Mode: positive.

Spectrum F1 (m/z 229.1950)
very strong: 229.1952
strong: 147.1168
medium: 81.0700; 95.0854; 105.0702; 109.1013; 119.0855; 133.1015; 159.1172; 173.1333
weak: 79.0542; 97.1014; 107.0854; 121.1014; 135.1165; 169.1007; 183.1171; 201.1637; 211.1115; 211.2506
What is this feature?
Composition C17H25+; not identified further. Estimated probability 1.00. RT = 267 s.
Peak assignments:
- m/z 229.1952 C17H25+ precursor
- m/z 201.1637 C15H21+ (loss of C2H4)
- m/z 173.1333 C13H17+ (loss of C4H8)
- m/z 159.1172 C12H15+ (loss of C5H10)
- m/z 147.1168 C11H15+ (loss of C6H10)
- m/z 135.1165 C10H15+ (loss of C7H10)
- m/z 133.1015 C10H13+ (loss of C7H12)
- m/z 121.1014 C9H13+
- m/z 119.0855 C9H11+
- m/z 109.1013 C8H13+
- m/z 107.0854 C8H11+
- m/z 105.0702 C8H9+
- m/z 97.1014 C7H13+
- m/z 95.0854 C7H11+
- m/z 81.0700 C6H9+
- m/z 79.0542 C6H7+

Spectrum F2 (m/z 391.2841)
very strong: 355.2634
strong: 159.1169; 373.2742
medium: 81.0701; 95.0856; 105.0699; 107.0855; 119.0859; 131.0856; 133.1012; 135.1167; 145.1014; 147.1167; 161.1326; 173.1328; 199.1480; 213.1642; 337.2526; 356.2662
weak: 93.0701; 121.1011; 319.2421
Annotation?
C24H39O4+; most likely C24H38O4 as [M+H]+. No structure assigned. Likely class: Steroids and steroid derivatives. Estimated probability 0.81. RT = 280 s.
Candidates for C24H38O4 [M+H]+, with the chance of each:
- CC(CCC(=O)O)C1CCC2C3CC(=O)C4CC(O)CCC4(C)C3CCC12C (0.09)
- 3beta,7beta-Dihydroxychol-5-en-24-oic Acid, CC(CCC(=O)O)C1CCC2C3C(O)C=C4CC(O)CCC4(C)C3CCC12C (0.05)
- not listed (0.86)
Peak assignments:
- m/z 373.2742 C24H37O3+ (loss of H2O)
- m/z 355.2634 C24H35O2+ (loss of 2 H2O)
- m/z 337.2526 C24H33O+ (loss of 3 H2O)
- m/z 319.2421 C24H31+ (loss of H8O4)
- m/z 213.1642 C16H21+
- m/z 199.1480 C15H19+
- m/z 173.1328 C13H17+
- m/z 161.1326 C12H17+
- m/z 159.1169 C12H15+
- m/z 147.1167 C11H15+
- m/z 145.1014 C11H13+
- m/z 135.1167 C10H15+
- m/z 133.1012 C10H13+
- m/z 131.0856 C10H11+
- m/z 121.1011 C9H13+
- m/z 119.0859 C9H11+
- m/z 107.0855 C8H11+
- m/z 105.0699 C8H9+
- m/z 95.0856 C7H11+
- m/z 93.0701 C7H9+
- m/z 81.0701 C6H9+

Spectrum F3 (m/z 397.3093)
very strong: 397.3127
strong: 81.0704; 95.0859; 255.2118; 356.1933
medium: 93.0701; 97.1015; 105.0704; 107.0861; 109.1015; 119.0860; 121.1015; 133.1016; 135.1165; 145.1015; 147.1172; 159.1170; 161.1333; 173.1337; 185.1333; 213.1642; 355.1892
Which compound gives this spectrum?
Composition C27H41O2+; not identified further. Likely class: Steroids and steroid derivatives. Estimated probability 1.00. RT = 278 s.
Peak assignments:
- m/z 397.3127 C27H41O2+ precursor
- m/z 255.2118 C19H27+
- m/z 213.1642 C16H21+
- m/z 185.1333 C14H17+
- m/z 173.1337 C13H17+
- m/z 161.1333 C12H17+
- m/z 159.1170 C12H15+
- m/z 147.1172 C11H15+
- m/z 145.1015 C11H13+
- m/z 135.1165 C10H15+
- m/z 133.1016 C10H13+
- m/z 121.1015 C9H13+
- m/z 119.0860 C9H11+
- m/z 109.1015 C8H13+
- m/z 107.0861 C8H11+
- m/z 105.0704 C8H9+
- m/z 97.1015 C7H13+
- m/z 95.0859 C7H11+
- m/z 93.0701 C7H9+
- m/z 81.0704 C6H9+

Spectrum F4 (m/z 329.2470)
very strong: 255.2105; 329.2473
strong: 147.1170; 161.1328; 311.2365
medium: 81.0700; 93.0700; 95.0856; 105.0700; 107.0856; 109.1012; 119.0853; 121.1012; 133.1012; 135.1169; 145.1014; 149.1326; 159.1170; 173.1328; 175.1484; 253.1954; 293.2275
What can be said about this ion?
Composition C22H33O2+; not identified further. Likely class: Steroids and steroid derivatives. Estimated probability 1.00. RT = 269 s.
Peak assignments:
- m/z 329.2473 C22H33O2+ precursor
- m/z 311.2365 C22H31O+ (loss of H2O)
- m/z 293.2275 C22H29+ (loss of 2 H2O)
- m/z 255.2105 C19H27+ (loss of C3H6O2)
- m/z 253.1954 C19H25+ (loss of C3H8O2)
- m/z 175.1484 C13H19+
- m/z 173.1328 C13H17+
- m/z 161.1328 C12H17+
- m/z 159.1170 C12H15+
- m/z 149.1326 C11H17+
- m/z 147.1170 C11H15+
- m/z 145.1014 C11H13+
- m/z 135.1169 C10H15+
- m/z 133.1012 C10H13+
- m/z 121.1012 C9H13+
- m/z 119.0853 C9H11+
- m/z 109.1012 C8H13+
- m/z 107.0856 C8H11+
- m/z 105.0700 C8H9+
- m/z 95.0856 C7H11+
- m/z 93.0700 C7H9+
- m/z 81.0700 C6H9+

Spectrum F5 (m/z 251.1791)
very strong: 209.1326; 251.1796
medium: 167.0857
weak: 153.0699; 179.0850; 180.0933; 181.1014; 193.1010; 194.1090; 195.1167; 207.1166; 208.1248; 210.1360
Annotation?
Composition C19H23+; not identified further. Estimated probability 1.00. RT = 269 s.
Peak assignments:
- m/z 251.1796 C19H23+ precursor
- m/z 209.1326 C16H17+ (loss of C3H6)
- m/z 208.1248 C16H16+•
- m/z 195.1167 C15H15+ (loss of C4H8)
- m/z 193.1010 C15H13+ (loss of C4H10)
- m/z 181.1014 C14H13+ (loss of C5H10)
- m/z 167.0857 C13H11+ (loss of C6H12)

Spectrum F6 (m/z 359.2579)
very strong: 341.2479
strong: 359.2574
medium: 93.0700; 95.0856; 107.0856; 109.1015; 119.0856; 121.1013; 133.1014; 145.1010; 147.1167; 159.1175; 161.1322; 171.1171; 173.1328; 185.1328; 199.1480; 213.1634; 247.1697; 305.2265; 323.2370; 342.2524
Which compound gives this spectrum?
Composition C23H35O3+; not identified further. Likely class: Steroids and steroid derivatives. Estimated probability 1.00. RT = 273 s.
Peak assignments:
- m/z 359.2574 C23H35O3+ precursor
- m/z 341.2479 C23H33O2+ (loss of H2O)
- m/z 323.2370 C23H31O+ (loss of 2 H2O)
- m/z 305.2265 C23H29+ (loss of 3 H2O)
- m/z 247.1697 C16H23O2+
- m/z 213.1634 C16H21+
- m/z 199.1480 C15H19+
- m/z 185.1328 C14H17+
- m/z 173.1328 C13H17+
- m/z 171.1171 C13H15+
- m/z 161.1322 C12H17+
- m/z 159.1175 C12H15+
- m/z 147.1167 C11H15+
- m/z 145.1010 C11H13+
- m/z 133.1014 C10H13+
- m/z 121.1013 C9H13+
- m/z 119.0856 C9H11+
- m/z 109.1015 C8H13+
- m/z 107.0856 C8H11+
- m/z 95.0856 C7H11+
- m/z 93.0700 C7H9+

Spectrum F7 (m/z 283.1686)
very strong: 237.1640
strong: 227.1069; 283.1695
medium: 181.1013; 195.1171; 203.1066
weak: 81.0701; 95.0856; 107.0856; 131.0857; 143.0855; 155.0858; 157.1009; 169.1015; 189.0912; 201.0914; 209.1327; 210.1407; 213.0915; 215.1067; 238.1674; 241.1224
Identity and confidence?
Composition C19H23O2+; not identified further. Estimated probability 0.90. RT = 277 s.
Peak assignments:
- m/z 283.1695 C19H23O2+ precursor
- m/z 241.1224 C16H17O2+ (loss of C3H6)
- m/z 237.1640 C18H21+ (loss of CH2O2)
- m/z 227.1069 C15H15O2+ (loss of C4H8)
- m/z 213.0915 C14H13O2+ (loss of C5H10)
- m/z 209.1327 C16H17+ (loss of C3H6O2)
- m/z 203.1066 C13H15O2+ (loss of C6H8)
- m/z 195.1171 C15H15+ (loss of C4H8O2)
- m/z 189.0912 C12H13O2+ (loss of C7H10)
- m/z 181.1013 C14H13+
- m/z 169.1015 C13H13+
- m/z 157.1009 C12H13+
- m/z 155.0858 C12H11+
- m/z 143.0855 C11H11+
- m/z 131.0857 C10H11+
- m/z 95.0856 C7H11+
- m/z 81.0701 C6H9+

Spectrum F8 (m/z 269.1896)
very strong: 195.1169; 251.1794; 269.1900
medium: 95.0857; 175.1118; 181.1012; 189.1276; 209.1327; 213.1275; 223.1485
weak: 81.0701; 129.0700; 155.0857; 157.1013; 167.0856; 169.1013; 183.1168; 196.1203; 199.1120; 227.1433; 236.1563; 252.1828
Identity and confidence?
Composition C19H25O+; not identified further. Estimated probability 1.00. RT = 275 s.
Peak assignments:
- m/z 269.1900 C19H25O+ precursor
- m/z 251.1794 C19H23+ (loss of H2O)
- m/z 227.1433 C16H19O+ (loss of C3H6)
- m/z 223.1485 C17H19+ (loss of C2H6O)
- m/z 213.1275 C15H17O+ (loss of C4H8)
- m/z 209.1327 C16H17+ (loss of C3H8O)
- m/z 199.1120 C14H15O+ (loss of C5H10)
- m/z 195.1169 C15H15+ (loss of C4H10O)
- m/z 189.1276 C13H17O+ (loss of C6H8)
- m/z 183.1168 C14H15+ (loss of C5H10O)
- m/z 181.1012 C14H13+ (loss of C5H12O)
- m/z 175.1118 C12H15O+ (loss of C7H10)
- m/z 169.1013 C13H13+
- m/z 167.0856 C13H11+
- m/z 157.1013 C12H13+
- m/z 155.0857 C12H11+
- m/z 129.0700 C10H9+
- m/z 95.0857 C7H11+
- m/z 81.0701 C6H9+

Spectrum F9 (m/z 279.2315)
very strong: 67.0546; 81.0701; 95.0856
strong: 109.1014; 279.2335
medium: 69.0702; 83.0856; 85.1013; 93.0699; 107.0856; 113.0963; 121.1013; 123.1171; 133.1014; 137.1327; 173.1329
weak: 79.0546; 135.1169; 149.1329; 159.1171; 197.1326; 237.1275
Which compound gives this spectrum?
Composition C18H31O2+; not identified further. Likely class: Fatty Acyls. Estimated probability 1.00. RT = 269 s.
Peak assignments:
- m/z 279.2335 C18H31O2+ precursor
- m/z 149.1329 C11H17+
- m/z 137.1327 C10H17+
- m/z 135.1169 C10H15+
- m/z 133.1014 C10H13+
- m/z 123.1171 C9H15+
- m/z 121.1013 C9H13+
- m/z 113.0963 C7H13O+
- m/z 109.1014 C8H13+
- m/z 107.0856 C8H11+
- m/z 95.0856 C7H11+
- m/z 93.0699 C7H9+
- m/z 85.1013 C6H13+
- m/z 83.0856 C6H11+
- m/z 81.0701 C6H9+
- m/z 79.0546 C6H7+
- m/z 69.0702 C5H9+
- m/z 67.0546 C5H7+

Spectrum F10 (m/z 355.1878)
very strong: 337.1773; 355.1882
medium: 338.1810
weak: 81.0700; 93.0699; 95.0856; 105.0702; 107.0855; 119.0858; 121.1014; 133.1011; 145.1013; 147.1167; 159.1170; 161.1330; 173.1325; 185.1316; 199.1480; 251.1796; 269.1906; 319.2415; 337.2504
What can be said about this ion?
C20H28NaO4+; most likely C20H28O4 as [M+Na]+. No structure assigned. Likely class: Prenol lipids. Estimated probability 0.98. RT = 276 s.
Peak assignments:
- m/z 355.1882 C20H28NaO4+ precursor
- m/z 337.1773 C20H26NaO3+ (loss of H2O)
- m/z 269.1906 C19H25O+ (loss of CH3NaO3)
- m/z 159.1170 C12H15+

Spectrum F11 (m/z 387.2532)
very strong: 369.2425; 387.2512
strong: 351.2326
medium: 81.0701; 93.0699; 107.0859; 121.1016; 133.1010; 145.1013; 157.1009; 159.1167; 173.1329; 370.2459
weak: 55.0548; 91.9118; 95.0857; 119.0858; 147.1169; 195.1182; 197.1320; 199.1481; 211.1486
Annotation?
C24H35O4+; most likely C24H34O4 as [M+H]+. No structure assigned. Estimated probability 0.85. RT = 279 s.
Candidates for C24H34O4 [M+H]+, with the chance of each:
- Bufalin, CC12CCC(O)CC1CCC1C2CCC2(C)C(c3ccc(=O)oc3)CCC12O (0.48)
- 3,12-Dioxo-5beta-chol-14-en-24-oic Acid, CC(CCC(=O)O)C1CC=C2C3CCC4CC(=O)CCC4(C)C3CC(=O)C21C (0.08)
- 1,7-Dioxo-5beta-chol-2-en-24-oic acid, CC(CCC(=O)O)C1CCC2C3C(=O)CC4CC=CC(=O)C4(C)C3CCC12C (0.07)
- not listed (0.37)
Peak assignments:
- m/z 387.2512 C24H35O4+ precursor
- m/z 369.2425 C24H33O3+ (loss of H2O)
- m/z 351.2326 C24H31O2+ (loss of 2 H2O)
- m/z 211.1486 C16H19+
- m/z 199.1481 C15H19+
- m/z 197.1320 C15H17+
- m/z 173.1329 C13H17+
- m/z 159.1167 C12H15+
- m/z 157.1009 C12H13+
- m/z 147.1169 C11H15+
- m/z 145.1013 C11H13+
- m/z 133.1010 C10H13+
- m/z 121.1016 C9H13+
- m/z 119.0858 C9H11+
- m/z 107.0859 C8H11+
- m/z 95.0857 C7H11+
- m/z 93.0699 C7H9+
- m/z 81.0701 C6H9+
- m/z 55.0548 C4H7+

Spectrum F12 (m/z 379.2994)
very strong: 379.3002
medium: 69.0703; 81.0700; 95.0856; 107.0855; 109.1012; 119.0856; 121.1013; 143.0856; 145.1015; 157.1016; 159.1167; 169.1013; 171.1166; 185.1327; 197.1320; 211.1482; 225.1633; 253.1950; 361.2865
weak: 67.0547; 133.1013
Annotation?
Composition C27H39O+; not identified further. Likely class: Steroids and steroid derivatives. Estimated probability 1.00. RT = 270 s.
Peak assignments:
- m/z 379.3002 C27H39O+ precursor
- m/z 253.1950 C19H25+
- m/z 225.1633 C17H21+
- m/z 211.1482 C16H19+
- m/z 197.1320 C15H17+
- m/z 185.1327 C14H17+
- m/z 171.1166 C13H15+
- m/z 169.1013 C13H13+
- m/z 159.1167 C12H15+
- m/z 157.1016 C12H13+
- m/z 145.1015 C11H13+
- m/z 143.0856 C11H11+
- m/z 133.1013 C10H13+
- m/z 121.1013 C9H13+
- m/z 119.0856 C9H11+
- m/z 109.1012 C8H13+
- m/z 107.0855 C8H11+
- m/z 95.0856 C7H11+
- m/z 81.0700 C6H9+
- m/z 69.0703 C5H9+
- m/z 67.0547 C5H7+

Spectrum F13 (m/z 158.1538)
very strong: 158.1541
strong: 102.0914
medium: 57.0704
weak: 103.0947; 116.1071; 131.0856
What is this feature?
C9H20NO+; most likely C9H19NO as [M+H]+. No structure assigned. Estimated probability 0.98. RT = 277 s.
Peak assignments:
- m/z 158.1541 C9H20NO+ precursor
- m/z 102.0914 C5H12NO+ (loss of C4H8)
- m/z 57.0704 C4H9+

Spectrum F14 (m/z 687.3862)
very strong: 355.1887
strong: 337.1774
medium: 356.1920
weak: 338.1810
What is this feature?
Composition C40H56NaO8+; not identified further. Estimated probability 0.96. RT = 277 s.
Peak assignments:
- m/z 355.1887 C20H28NaO4+
- m/z 337.1774 C20H26NaO3+

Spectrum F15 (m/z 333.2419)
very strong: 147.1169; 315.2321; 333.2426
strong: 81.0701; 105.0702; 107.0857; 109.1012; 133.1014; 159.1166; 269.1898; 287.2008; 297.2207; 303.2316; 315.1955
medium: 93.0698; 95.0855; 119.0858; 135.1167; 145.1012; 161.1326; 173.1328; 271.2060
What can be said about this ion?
C21H33O3+; most likely C21H32O3 as [M+H]+. No structure assigned. Estimated probability 0.82. RT = 271 s.
Candidates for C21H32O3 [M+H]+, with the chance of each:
- Alfaxalone, CC(=O)C1CCC2C3CCC4CC(O)CCC4(C)C3C(=O)CC12C (0.24)
- CC(=O)C1CCC2C3CCC4CCC(O)CC4(C)C3C(=O)CC12C (0.06)
- CC(=O)C1CCC2C3CCC4CCCC(O)C4(C)C3C(=O)CC12C (0.05)
- CC(=O)C1CCC2C3CCC4CC(O)C(=O)CC4(C)C3CCC12C (0.05)
- CC(=O)C1CCC2(C)C(CCC3C4CCC(=O)OC4(C)CCC32)C1 (in silico) (0.03)
- not listed (0.57)
Peak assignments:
- m/z 333.2426 C21H33O3+ precursor
- m/z 315.2321 C21H31O2+ (loss of H2O)
- m/z 303.2316 C20H31O2+ (loss of CH2O)
- m/z 297.2207 C21H29O+ (loss of 2 H2O)
- m/z 287.2008 C19H27O2+ (loss of C2H6O)
- m/z 271.2060 C19H27O+ (loss of C2H6O2)
- m/z 269.1898 C19H25O+ (loss of C2H8O2)
- m/z 173.1328 C13H17+
- m/z 161.1326 C12H17+
- m/z 159.1166 C12H15+
- m/z 147.1169 C11H15+
- m/z 145.1012 C11H13+
- m/z 135.1167 C10H15+
- m/z 133.1014 C10H13+
- m/z 119.0858 C9H11+
- m/z 109.1012 C8H13+
- m/z 107.0857 C8H11+
- m/z 105.0702 C8H9+
- m/z 95.0855 C7H11+
- m/z 93.0698 C7H9+
- m/z 81.0701 C6H9+

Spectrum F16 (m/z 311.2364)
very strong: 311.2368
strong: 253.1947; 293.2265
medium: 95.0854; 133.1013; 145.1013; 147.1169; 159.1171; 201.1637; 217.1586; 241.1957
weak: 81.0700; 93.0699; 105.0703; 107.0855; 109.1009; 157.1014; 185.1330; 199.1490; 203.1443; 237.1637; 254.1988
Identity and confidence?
Composition C22H31O+; not identified further. Estimated probability 0.99. RT = 269 s.
Peak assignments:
- m/z 311.2368 C22H31O+ precursor
- m/z 293.2265 C22H29+ (loss of H2O)
- m/z 253.1947 C19H25+ (loss of C3H6O)
- m/z 241.1957 C18H25+ (loss of C4H6O)
- m/z 237.1637 C18H21+ (loss of C4H10O)
- m/z 217.1586 C15H21O+ (loss of C7H10)
- m/z 201.1637 C15H21+
- m/z 199.1490 C15H19+
- m/z 185.1330 C14H17+
- m/z 159.1171 C12H15+
- m/z 157.1014 C12H13+
- m/z 147.1169 C11H15+
- m/z 145.1013 C11H13+
- m/z 133.1013 C10H13+
- m/z 109.1009 C8H13+
- m/z 107.0855 C8H11+
- m/z 105.0703 C8H9+
- m/z 95.0854 C7H11+
- m/z 93.0699 C7H9+
- m/z 81.0700 C6H9+

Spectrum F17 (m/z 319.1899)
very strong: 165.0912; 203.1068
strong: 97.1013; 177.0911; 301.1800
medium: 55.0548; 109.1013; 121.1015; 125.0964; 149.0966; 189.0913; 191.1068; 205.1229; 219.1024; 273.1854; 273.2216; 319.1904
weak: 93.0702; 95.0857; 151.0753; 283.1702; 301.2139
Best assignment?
Composition C19H27O4+; not identified further. Estimated probability 1.00. RT = 279 s.
Peak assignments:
- m/z 319.1904 C19H27O4+ precursor
- m/z 301.1800 C19H25O3+ (loss of H2O)
- m/z 283.1702 C19H23O2+ (loss of 2 H2O)
- m/z 273.1854 C18H25O2+ (loss of CH2O2)
- m/z 219.1024 C13H15O3+
- m/z 205.1229 C13H17O2+
- m/z 203.1068 C13H15O2+
- m/z 191.1068 C12H15O2+
- m/z 189.0913 C12H13O2+
- m/z 177.0911 C11H13O2+
- m/z 165.0912 C10H13O2+
- m/z 151.0753 C9H11O2+
- m/z 149.0966 C10H13O+
- m/z 125.0964 C8H13O+
- m/z 121.1015 C9H13+
- m/z 109.1013 C8H13+
- m/z 97.1013 C7H13+
- m/z 95.0857 C7H11+
- m/z 93.0702 C7H9+
- m/z 55.0548 C4H7+

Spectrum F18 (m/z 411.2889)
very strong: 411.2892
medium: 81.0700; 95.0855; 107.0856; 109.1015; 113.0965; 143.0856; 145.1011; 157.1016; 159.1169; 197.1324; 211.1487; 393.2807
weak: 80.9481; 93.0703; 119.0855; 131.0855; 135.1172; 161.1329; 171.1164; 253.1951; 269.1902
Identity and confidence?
Composition C27H39O3+; not identified further. Estimated probability 1.00. RT = 278 s.
Peak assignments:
- m/z 411.2892 C27H39O3+ precursor
- m/z 393.2807 C27H37O2+ (loss of H2O)
- m/z 269.1902 C19H25O+
- m/z 253.1951 C19H25+
- m/z 211.1487 C16H19+
- m/z 197.1324 C15H17+
- m/z 171.1164 C13H15+
- m/z 161.1329 C12H17+
- m/z 159.1169 C12H15+
- m/z 157.1016 C12H13+
- m/z 145.1011 C11H13+
- m/z 143.0856 C11H11+
- m/z 135.1172 C10H15+
- m/z 131.0855 C10H11+
- m/z 119.0855 C9H11+
- m/z 113.0965 C7H13O+
- m/z 109.1015 C8H13+
- m/z 107.0856 C8H11+
- m/z 95.0855 C7H11+
- m/z 93.0703 C7H9+
- m/z 81.0700 C6H9+

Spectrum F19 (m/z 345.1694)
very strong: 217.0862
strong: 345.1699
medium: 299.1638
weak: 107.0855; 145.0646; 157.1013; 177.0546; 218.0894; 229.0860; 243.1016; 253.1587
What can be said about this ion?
Composition C20H25O5+; not identified further. Estimated probability 1.00. RT = 277 s.
Peak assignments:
- m/z 345.1699 C20H25O5+ precursor
- m/z 299.1638 C19H23O3+ (loss of CH2O2)
- m/z 253.1587 C18H21O+ (loss of C2H4O4)
- m/z 243.1016 C15H15O3+
- m/z 229.0860 C14H13O3+
- m/z 217.0862 C13H13O3+
- m/z 177.0546 C10H9O3+
- m/z 157.1013 C12H13+

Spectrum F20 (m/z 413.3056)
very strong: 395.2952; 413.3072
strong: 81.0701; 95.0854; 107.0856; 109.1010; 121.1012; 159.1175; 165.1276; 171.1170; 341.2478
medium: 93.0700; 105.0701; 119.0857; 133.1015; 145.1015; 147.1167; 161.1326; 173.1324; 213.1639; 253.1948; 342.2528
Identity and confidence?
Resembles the [M+H-H2O]+ spectrum of 9-acetyl-17-hydroxy-10,14-dimethyl-20-oxahexacyclo[11.9.0.0<2,10>.0<4,9>.0<14, 19>.0<19,21>]docosane (CC(=O)C12CCCCC1CC1C3CC4OC45CC(O)CCC5(C)C3CCC12C, m/z 369.2788); the precursor differs by +C2H4O. Ion formula C27H41O3+. The link is tentative. RT = 274 s.
Peak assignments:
- m/z 413.3072 C27H41O3+ precursor
- m/z 395.2952 C27H39O2+ (loss of H2O)
- m/z 213.1639 C16H21+
- m/z 173.1324 C13H17+
- m/z 171.1170 C13H15+
- m/z 165.1276 C11H17O+
- m/z 161.1326 C12H17+
- m/z 159.1175 C12H15+
- m/z 147.1167 C11H15+
- m/z 145.1015 C11H13+
- m/z 133.1015 C10H13+
- m/z 121.1012 C9H13+
- m/z 119.0857 C9H11+
- m/z 109.1010 C8H13+
- m/z 107.0856 C8H11+
- m/z 105.0701 C8H9+
- m/z 95.0854 C7H11+
- m/z 93.0700 C7H9+
- m/z 81.0701 C6H9+

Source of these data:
Sample origin: Rattus norvegicus
Instrument: Q Exactive
Preparation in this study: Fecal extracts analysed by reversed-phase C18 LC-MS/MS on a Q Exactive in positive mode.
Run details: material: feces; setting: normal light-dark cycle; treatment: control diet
Title: ONR Primary - Rat - fecal
MassIVE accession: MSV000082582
